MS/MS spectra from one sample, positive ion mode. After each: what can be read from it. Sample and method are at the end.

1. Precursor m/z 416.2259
m/z 115.039; int 2.8 / m/z 123.116; int 24.3; annotation C9H15+ / m/z 133.085; int 2.1 / m/z 145.049; int 3.2 / m/z 162.076; int 6.2; annotation C6H12NO4+ / m/z 202.107; int 100.0; annotation C9H16NO4+ / m/z 216.122; int 29.0; annotation C10H18NO4+ / m/z 228.122; int 4.1; annotation C11H18NO4+
m/z 284.184; int 2.3 / m/z 416.226; int 60.0; annotation precursor
Annotation: C20H34NO8+; most likely C20H33NO8 as [M+H]+. No structure assigned. Estimated probability 0.93. Retention time: 4.0 min.
Candidates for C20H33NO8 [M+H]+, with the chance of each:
0.21 COC(=O)CCC(=O)OC1CC(C)(C)N(CCOC(=O)CCC(=O)O)C(C)(C)C1 (in silico)
0.79 none of these

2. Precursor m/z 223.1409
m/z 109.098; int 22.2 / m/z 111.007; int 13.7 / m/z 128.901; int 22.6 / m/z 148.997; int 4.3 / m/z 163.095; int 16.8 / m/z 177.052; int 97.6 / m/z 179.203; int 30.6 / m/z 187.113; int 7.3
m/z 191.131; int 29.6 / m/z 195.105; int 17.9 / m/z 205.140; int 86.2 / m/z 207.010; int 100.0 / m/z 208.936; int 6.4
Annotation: No confident match or formula. Retention time: 3.4 min.

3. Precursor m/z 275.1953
m/z 109.071; int 2.8 / m/z 123.082; int 5.0 / m/z 133.011; int 3.0 / m/z 154.139; int 24.3 / m/z 173.092; int 3.8 / m/z 177.138; int 7.7; annotation C11H17N2+ / m/z 179.216; int 3.1 / m/z 186.143; int 9.1
m/z 203.251; int 4.1 / m/z 205.151; int 4.7 / m/z 212.123; int 6.3 / m/z 216.238; int 6.2 / m/z 221.250; int 4.1 / m/z 223.076; int 8.2 / m/z 229.164; int 42.4 / m/z 230.290; int 6.0
m/z 231.085; int 4.8 / m/z 243.283; int 9.5 / m/z 257.103; int 19.6 / m/z 258.169; int 100.0; annotation C13H24NO4+
Annotation: Composition C13H27N2O4+; not identified further. Estimated probability 0.91. Retention time: 2.9 min.

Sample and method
Organism or sample type: Mus musculus
Mass spectrometer: LTQ Orbitrap Velos
This injection: strain: C57BL/6J; method: LC-MS/MS lipidomics, positive mode, C18 150 mm; treatment: wild-type West Nile virus; extract: MPLEx chloroform/methanol, lipid phase; time: 4 days; material: brain cortex
Study: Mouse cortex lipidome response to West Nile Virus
Tags: omics, lipidomics, WNV
